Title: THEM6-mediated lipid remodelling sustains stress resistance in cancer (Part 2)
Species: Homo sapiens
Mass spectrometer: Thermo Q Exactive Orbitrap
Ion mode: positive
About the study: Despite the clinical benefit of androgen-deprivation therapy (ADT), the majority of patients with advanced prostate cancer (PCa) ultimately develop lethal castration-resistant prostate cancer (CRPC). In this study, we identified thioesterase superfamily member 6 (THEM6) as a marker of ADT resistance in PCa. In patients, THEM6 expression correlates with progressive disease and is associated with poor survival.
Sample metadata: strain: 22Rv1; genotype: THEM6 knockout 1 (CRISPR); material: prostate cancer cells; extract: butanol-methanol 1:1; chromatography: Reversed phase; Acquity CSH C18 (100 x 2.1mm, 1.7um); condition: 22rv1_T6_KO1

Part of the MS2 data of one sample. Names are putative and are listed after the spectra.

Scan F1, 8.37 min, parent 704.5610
184.0737/100 C5H15NO4P+; 185.0770/3; 563.5032/17 C36H67O4+ (C3H12NO3P lost)
Scan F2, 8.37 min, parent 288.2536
88.0759/58 C4H10NO+; 106.0865/100 C4H12NO2+ (C12H22O lost); 227.2009/24 C14H27O2+ (C2H7NO lost); 270.2438/2 C16H32NO2+ (H2O lost); 288.2541/29 C16H34NO3+ precursor
Scan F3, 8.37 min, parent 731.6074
184.0736/100 C5H15NO4P+
Scan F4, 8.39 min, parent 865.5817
80.9578/4; 81.0702/5 C6H9+; 83.0853/5 C6H11+; 95.0855/6 C7H11+; 97.1009/6 C7H13+
129.8359/3; 222.1161/4; 264.9818/4; 265.2517/4; 321.9568/4
605.5521/100 C39H73O4+
Scan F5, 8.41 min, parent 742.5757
67.0545/2; 81.0701/4; 95.0857/5 C7H11+; 109.1012/4; 121.1012/2
184.0735/100 C5H15NO4P+; 265.2523/3; 339.2901/7 C21H39O3+; 601.5197/84 C39H69O4+ (C3H12NO3P lost); 602.5201/5
742.5681/3 C42H81NO7P+ precursor
Scan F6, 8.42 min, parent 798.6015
184.0736/100 C5H15NO4P+
Scan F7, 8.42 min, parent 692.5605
104.1073/3; 116.1104/2; 184.0735/100 C5H15NO4P+; 224.0181/3; 272.2123/2
309.2802/10 C20H37O2+; 488.7280/2; 540.5692/2
Scan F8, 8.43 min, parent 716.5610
86.0966/3; 95.0856/2; 184.0735/100 C5H15NO4P+; 575.5045/32 C37H67O4+ (C3H12NO3P lost); 716.5547/2 C40H79NO7P+ precursor
Scan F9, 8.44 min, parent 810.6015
86.0966/2; 184.0736/100 C5H15NO4P+; 810.6038/2 C46H85NO8P+ precursor
Scan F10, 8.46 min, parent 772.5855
86.0965/2; 184.0736/100 C5H15NO4P+; 772.5872/2 C43H83NO8P+ precursor
Scan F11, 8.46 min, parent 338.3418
57.0702/13 C4H9+; 69.0701/12 C5H9+; 71.0858/13 C5H11+; 81.0700/13 C6H9+; 83.0856/22 C6H11+
95.0857/14 C7H11+; 97.0648/7 C6H9O+; 97.1013/27 C7H13+; 109.1016/13 C8H13+; 111.1169/16 C8H15+
114.0914/12 C6H12NO+; 121.1010/7 C9H13+; 123.1167/11 C9H15+; 125.1327/6 C9H17+; 128.1070/6 C7H14NO+
135.1171/11 C10H15+; 149.1328/12 C11H17+ (C11H27NO lost); 156.1388/7 C9H18NO+ (C13H26 lost); 163.1481/7 C12H19+ (C10H25NO lost); 303.3042/30 C22H39+ (H2O + NH3 lost)
321.3156/41 C22H41O+ (NH3 lost); 338.3419/100 C22H44NO+ precursor
Scan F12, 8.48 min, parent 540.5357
50.0438/3; 251.3125/3; 256.2633/22 C16H34NO+; 311.2950/15 C20H39O2+; 540.5356/100 C34H70NO3+ precursor

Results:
F1 (704.5610): [M+H]+ of PC O-31:1, C39H78NO7P (rule-based lipid annotation).
F2 (288.2536): Putatively Lauryl diethanolamide (C16H33NO3, [M+H]+): C(O)CN(CCO)C(=O)CCCCCCCCCCC Chain isomers are possible. Compound class: Fatty Acyls.
F3 (731.6074): [M+H]+ of SM 36:1;O2, C41H83N2O6P (rule-based lipid annotation).
F4 (865.5817): Lipid PI 36:1 (C45H85O13P, [M+H]+); chains and positions are not fixed.
F5 (742.5757): ether phosphatidylcholine; PC O-34:3; C42H80NO7P; [M+H]+.
F6 (798.6015): Best ion formula, uncertain: C45H85NO8P+.
F7 (692.5605): [M+H]+ of PC O-30:0, C38H78NO7P (rule-based lipid annotation).
F8 (716.5610): Level 3: PC O-32:2 | C40H78NO7P | [M+H]+. Sum composition; the individual chains are not resolved.
F9 (810.6015): Likely formula C46H84NO8P ([M+H]+, ion C46H85NO8P+). Class: Glycerophospholipids.
F10 (772.5855): Likely formula C43H82NO8P ([M+H]+, ion C43H83NO8P+). Class: Glycerophospholipids.
F11 (338.3418): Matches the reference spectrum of FA 22:1 amide: C22H43NO, ion [M+H]+. (fatty acid amide)
F12 (540.5357): The ion is C34H70NO3+. Class: Fatty Acyls.
